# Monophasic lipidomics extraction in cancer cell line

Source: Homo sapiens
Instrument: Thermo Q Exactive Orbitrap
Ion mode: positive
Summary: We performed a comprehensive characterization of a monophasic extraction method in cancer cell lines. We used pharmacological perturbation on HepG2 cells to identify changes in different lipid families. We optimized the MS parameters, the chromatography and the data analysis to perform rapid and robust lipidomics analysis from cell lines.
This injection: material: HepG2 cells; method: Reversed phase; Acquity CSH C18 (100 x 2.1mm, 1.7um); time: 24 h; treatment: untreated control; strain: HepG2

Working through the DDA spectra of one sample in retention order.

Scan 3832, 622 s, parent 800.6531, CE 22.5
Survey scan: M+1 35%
184.0733 ... 999 <C5H15NO4P+>; 800.6487 ... 60 <C46H91NO7P+ (precursor)>
Result: [M+H]+ of PC O-38:2, C46H90NO7P (rule-based lipid annotation). Only the total of carbons and double bonds is known.

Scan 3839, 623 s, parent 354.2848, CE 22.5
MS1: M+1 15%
59.0495 ... 82 <C3H7O+>; 87.0441 ... 40; 103.0754 ... 999 <C5H11O2+>; 119.0702 ... 57 <C5H11O3+>; 163.1333 ... 52 <C8H19O3+>; 175.1325 ... 79 <C9H19O3+>
Result: Likely formula C17H36O6 ([M+NH4]+, ion C17H40NO6+).
Ranked candidates for C17H36O6 [M+NH4]+: CCCCOCCOCCOCOCCOCCOCCCC 0.24; something else 0.76

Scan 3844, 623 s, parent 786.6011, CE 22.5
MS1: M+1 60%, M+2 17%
184.0733 ... 999 <C5H15NO4P+>; 645.5786 ... 50 <C42H77O4+>; 786.6000 ... 31 <C44H85NO8P+ (precursor)>
Result: Ion formula C44H85NO8P+; adduct and structure open. Class: Glycerophospholipids.

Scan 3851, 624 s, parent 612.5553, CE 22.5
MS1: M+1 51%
81.0698 ... 38; 95.0853 ... 46 <C7H11+>; 313.2735 ... 377 <C19H37O3+>; 339.2891 ... 374 <C21H39O3+>; 577.5190 ... 999 <C37H69O4+>
Result: DG 16:0_18:1, C37H70O5, [M+NH4]+; diacylglycerol by its class-specific fragments.

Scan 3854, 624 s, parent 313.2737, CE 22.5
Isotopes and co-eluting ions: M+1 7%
57.0702 ... 71 <C4H9+>; 67.0935 ... 26; 71.0856 ... 76 <C5H11+>; 81.0700 ... 37 <C6H9+>; 83.0855 ... 51 <C6H11+>; 85.1013 ... 50 <C6H13+>; 87.9890 ... 31; 95.0856 ... 110 <C7H11+>;
109.1009 ... 42 <C8H13+>; 123.1173 ... 40 <C9H15+>; 239.2369 ... 45 <C16H31O+>; 313.2735 ... 999 <C19H37O3+ (precursor)>
Result: Ion formula C19H37O3+; adduct and structure open. Class: Glycerolipids. Possibly formed in the source.

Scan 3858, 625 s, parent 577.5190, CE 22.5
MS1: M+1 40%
52.0212 ... 16; 57.0702 ... 63 <C4H9+>; 69.0699 ... 35 <C5H9+>; 71.0857 ... 89 <C5H11+>; 81.0699 ... 39 <C6H9+>; 83.0856 ... 88 <C6H11+>; 85.1012 ... 66 <C6H13+>; 95.0855 ... 176 <C7H11+>;
97.1011 ... 42 <C7H13+>; 109.1013 ... 87 <C8H13+>; 123.1169 ... 38 <C9H15+>; 135.1170 ... 18 <C10H15+>; 197.1286 ... 18; 239.2361 ... 72 <C16H31O+>; 265.2531 ... 67 <C18H33O+>; 265.8856 ... 20;
559.0707 ... 18; 577.5186 ... 999 <C37H69O4+ (precursor)>
Result: Ion formula C37H69O4+; adduct and structure open. Class: Glycerolipids. Possibly an in-source product of 3851.

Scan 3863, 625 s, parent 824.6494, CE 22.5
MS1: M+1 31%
184.0732 ... 999 <C5H15NO4P+>; 272.9915 ... 33; 301.2419 ... 33; 301.2780 ... 32
Result: Level 3: PC O-40:4 | C48H90NO7P | [M+H]+.

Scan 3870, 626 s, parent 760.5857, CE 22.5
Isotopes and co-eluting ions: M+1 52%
184.0733 ... 999 <C5H15NO4P+>; 760.5812 ... 52 <C42H83NO8P+ (precursor)>
Result: [M+H]+ of PC 34:1, C42H82NO8P (rule-based lipid annotation).

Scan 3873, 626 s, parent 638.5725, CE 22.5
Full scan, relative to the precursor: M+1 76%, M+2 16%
67.0597 ... 41; 265.2525 ... 74 <C18H33O+>; 339.2889 ... 771 <C21H39O3+>; 603.5344 ... 999 <C39H71O4+>
Result: Fragments are those of a diacylglycerol. Mass fits DG 18:1_18:1, C39H72O5, as [M+NH4]+.

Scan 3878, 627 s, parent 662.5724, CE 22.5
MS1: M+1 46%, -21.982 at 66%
56.9468 ... 32; 81.0700 ... 66 <C6H9+>; 142.9256 ... 41; 203.1796 ... 84 <C15H23+>; 269.2263 ... 95 <C20H29+>; 279.9568 ... 51; 287.2380 ... 189 <C20H31O+>; 339.2888 ... 71 <C21H39O3+>;
341.3051 ... 999 <C21H41O3+>; 499.4067 ... 46; 540.7416 ... 50; 575.7490 ... 46; 627.5347 ... 303 <C41H71O4+>
Result: Likely formula C41H72O5 ([M+NH4]+, ion C41H76NO5+). Class: Glycerolipids.

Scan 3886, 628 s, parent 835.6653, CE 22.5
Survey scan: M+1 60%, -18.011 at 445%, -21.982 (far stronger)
86.0962 ... 130 <C5H12N+>; 88.1123 ... 44 <C5H14N+>; 142.9481 ... 230; 146.9824 ... 59 <C2H5NaO4P+>; 288.8756 ... 35; 616.3523 ... 42; 652.5999 ... 869; 776.5917 ... 999 <C44H84NNaO6P+>;
835.6671 ... 510 <C47H93N2NaO6P+ (precursor)>
Result: Lipid SM 42:2;O2 (C47H93N2O6P, [M+Na]+); chains and positions are not fixed.

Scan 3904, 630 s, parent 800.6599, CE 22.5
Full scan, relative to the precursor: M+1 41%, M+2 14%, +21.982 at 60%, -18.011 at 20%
89.8893 ... 34; 121.8553 ... 39; 130.8995 ... 38; 160.9003 ... 36; 184.0735 ... 801 <C9H12O4+•>; 250.2529 ... 41; 252.2687 ... 201 <C17H34N+>; 264.2687 ... 999 <C18H34N+>;
275.0209 ... 34; 308.1368 ... 33; 533.9984 ... 44; 590.5872 ... 156 <C39H76NO2+>; 602.5861 ... 700 <C40H76NO2+>; 604.6033 ... 63; 620.6014 ... 350; 659.5896 ... 80;
781.8980 ... 35; 782.6426 ... 62
Result: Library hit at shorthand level: HexCer 40:1;O3 | C46H89NO9 | [M+H]+.

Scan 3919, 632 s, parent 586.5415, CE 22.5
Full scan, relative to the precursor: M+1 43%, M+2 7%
57.0702 ... 44 <C4H9+>; 88.1122 ... 40 <C5H14N+>; 313.2735 ... 999 <C19H37O3+>; 551.5032 ... 404 <C35H67O4+>
Result: Head-group and chain ions give diacylglycerol: DG 16:0_16:0, C35H68O5, [M+NH4]+.

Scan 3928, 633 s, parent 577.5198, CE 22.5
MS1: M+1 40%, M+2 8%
57.0701 ... 74 <C4H9+>; 67.0542 ... 30 <C5H7+>; 69.0700 ... 81 <C5H9+>; 71.0856 ... 86 <C5H11+>; 81.0699 ... 75 <C6H9+>; 83.0856 ... 117 <C6H11+>; 85.1011 ... 37 <C6H13+>; 95.0856 ... 143 <C7H11+>;
97.1012 ... 28 <C7H13+>; 109.1010 ... 105 <C8H13+>; 121.1017 ... 27 <C9H13+>; 123.1167 ... 35 <C9H15+>; 137.1326 ... 29 <C10H17+>; 239.2375 ... 67 <C16H31O+>; 247.2440 ... 27; 264.2682 ... 24;
265.2510 ... 32 <C18H33O+>; 577.5181 ... 999 <C37H69O4+ (precursor)>
Result: Ion formula C37H69O4+; adduct and structure open. Class: Glycerolipids.

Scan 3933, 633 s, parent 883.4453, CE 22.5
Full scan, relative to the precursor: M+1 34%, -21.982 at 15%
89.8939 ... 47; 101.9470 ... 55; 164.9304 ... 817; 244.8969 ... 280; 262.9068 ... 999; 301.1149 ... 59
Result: Not annotated.

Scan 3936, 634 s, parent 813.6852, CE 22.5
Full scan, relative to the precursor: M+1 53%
184.0733 ... 999 <C5H15NO4P+>
Result: Lipid SM 42:2;O2 (C47H93N2O6P, [M+H]+); chains and positions are not fixed.

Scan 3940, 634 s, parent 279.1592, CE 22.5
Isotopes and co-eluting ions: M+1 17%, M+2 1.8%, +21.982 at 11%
149.0233 ... 999 <C8H5O3+>; 205.0858 ... 36
Result: Ion formula C16H23O4+; adduct and structure open. Class: Benzene and substituted derivatives.
Ranked candidates for C16H22O4 [M+H]+: Dibutyl phthalate, CCCCOC(=O)c1ccccc1C(=O)OCCCC 0.44; Diisobutyl phthalate, CC(C)COC(=O)c1ccccc1C(=O)OCC(C)C 0.06; Butyl isobutyl phthalate, CCCCOC(=O)c1ccccc1C(=O)OCC(C)C 0.06; Octyl hydrogen phthalate, CCCCCCCCOC(=O)c1ccccc1C(=O)O 0.04; something else 0.40

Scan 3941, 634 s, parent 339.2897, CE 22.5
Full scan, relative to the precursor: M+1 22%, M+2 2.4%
57.0702 ... 23 <C4H9+>; 60.0810 ... 38; 67.0542 ... 23 <C5H7+>; 69.0701 ... 44 <C5H9+>; 81.0701 ... 32 <C6H9+>; 83.0855 ... 121 <C6H11+>; 85.1011 ... 23 <C6H13+>; 88.1123 ... 34;
95.0856 ... 108 <C7H11+>; 97.1012 ... 89 <C7H13+>; 108.0964 ... 22; 109.1008 ... 36 <C8H13+>; 111.1169 ... 31 <C8H15+>; 121.1018 ... 34 <C9H13+>; 135.1165 ... 48 <C10H15+>; 155.1865 ... 22;
247.2438 ... 40; 339.2890 ... 999 <C21H39O3+ (precursor)>
Result: Ion formula C21H39O3+; adduct and structure open. Class: Glycerolipids. Possibly formed in the source.

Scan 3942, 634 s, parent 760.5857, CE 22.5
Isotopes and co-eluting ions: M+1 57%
184.0734 ... 999 <C5H15NO4P+>; 760.5793 ... 68 <C42H83NO8P+ (precursor)>
Result: Lipid: PC 34:1 (C42H82NO8P, [M+H]+).

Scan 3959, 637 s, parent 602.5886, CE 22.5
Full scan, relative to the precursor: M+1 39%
88.1120 ... 37; 224.2370 ... 35; 236.2371 ... 999 <C16H30N+>; 250.2524 ... 43 <C17H32N+>; 252.2693 ... 41 <C17H34N+>; 254.2480 ... 137 <C16H32NO+>; 264.2681 ... 774 <C18H34N+>; 282.2792 ... 142 <C18H36NO+>;
584.5788 ... 89 <C40H74NO+>; 602.5889 ... 208 <C40H76NO2+ (precursor)>
Result: Ion formula C40H76NO2+; adduct and structure open.

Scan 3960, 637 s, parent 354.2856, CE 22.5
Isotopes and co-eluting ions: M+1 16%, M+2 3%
59.0495 ... 77 <C3H7O+>; 87.0440 ... 45 <C4H7O2+>; 103.0754 ... 999 <C5H11O2+>; 119.0700 ... 57 <C5H11O3+>; 175.1333 ... 97 <C9H19O3+>
Result: Likely formula C17H36O6 ([M+NH4]+, ion C17H40NO6+). Class: Organooxygen compounds.
Ranked candidates for C17H36O6 [M+NH4]+: CCCCOCCOCCOCOCCOCCOCCCC 0.24; something else 0.76

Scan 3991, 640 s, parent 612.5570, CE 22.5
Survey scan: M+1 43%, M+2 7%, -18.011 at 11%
83.0856 ... 35; 88.1121 ... 69 <C5H14N+>; 95.0858 ... 47 <C7H11+>; 102.1271 ... 38; 102.9530 ... 37; 110.1505 ... 35; 125.0005 ... 34; 239.2376 ... 41 <C16H31O+>;
265.8307 ... 34; 311.2593 ... 142 <C19H35O3+>; 313.2732 ... 999 <C19H37O3+>; 339.2890 ... 633 <C21H39O3+>; 341.3050 ... 297 <C21H41O3+>; 481.0343 ... 40; 577.5182 ... 938 <C37H69O4+>; 594.5909 ... 51
Result: diacylglycerol; DG 16:0_18:1; C37H70O5; [M+NH4]+. Double-bond positions are not determined.

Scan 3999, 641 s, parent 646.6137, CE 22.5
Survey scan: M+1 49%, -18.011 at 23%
250.2526 ... 100 <C17H32N+>; 262.2526 ... 999 <C18H32N+>; 264.2677 ... 106 <C18H34N+>; 280.2629 ... 153 <C18H34NO+>; 610.5905 ... 56 <C42H76NO+>; 628.6017 ... 188 <C42H78NO2+>
Result: Likely formula C42H79NO3 ([M+H]+, ion C42H80NO3+).

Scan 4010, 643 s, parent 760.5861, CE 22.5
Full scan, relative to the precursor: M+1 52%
114.0662 ... 91; 184.0734 ... 999 <C5H15NO4P+>; 760.5845 ... 75 <C42H83NO8P+ (precursor)>
Result: Level 3: PC 34:1 | C42H82NO8P | [M+H]+.

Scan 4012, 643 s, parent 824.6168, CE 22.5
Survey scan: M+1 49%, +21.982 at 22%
184.0734 ... 236 <C5H15NO4P+>; 397.3680 ... 400 <C25H49O3+>; 683.5974 ... 999 <C45H79O4+>
Result: Ion formula C47H87NO8P+; adduct and structure open. Class: Glycerophospholipids.

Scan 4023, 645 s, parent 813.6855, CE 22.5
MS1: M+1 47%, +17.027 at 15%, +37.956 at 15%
184.0733 ... 999 <C5H15NO4P+>
Result: sphingomyelin; SM 42:2;O2; C47H93N2O6P; [M+H]+.

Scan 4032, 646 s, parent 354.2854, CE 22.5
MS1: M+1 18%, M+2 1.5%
59.0495 ... 62 <C3H7O+>; 87.0443 ... 38; 103.0754 ... 999 <C5H11O2+>; 119.0703 ... 47 <C5H11O3+>; 175.1333 ... 80 <C9H19O3+>
Result: Likely formula C17H36O6 ([M+NH4]+, ion C17H40NO6+).
Ranked candidates for C17H36O6 [M+NH4]+: CCCCOCCOCCOCOCCOCCOCCCC 0.24; something else 0.76

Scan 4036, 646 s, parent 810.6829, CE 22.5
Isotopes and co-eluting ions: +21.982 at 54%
88.1121 ... 153 <C5H14N+>; 184.0736 ... 254; 191.0075 ... 125; 264.2678 ... 999 <C18H34N+>; 330.9152 ... 171; 630.6159 ... 503 <C42H80NO2+>; 792.6597 ... 296
Result: Fragments are those of a hexosylceramide. Mass fits HexCer 18:1;O2/24:1, C48H91NO8, as [M+H]+. Double-bond positions are not determined.

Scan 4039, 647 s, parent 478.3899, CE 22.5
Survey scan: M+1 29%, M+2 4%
88.1121 ... 999 <C5H14N+>
Result: Ion formula C29H52NO4+; adduct and structure open.
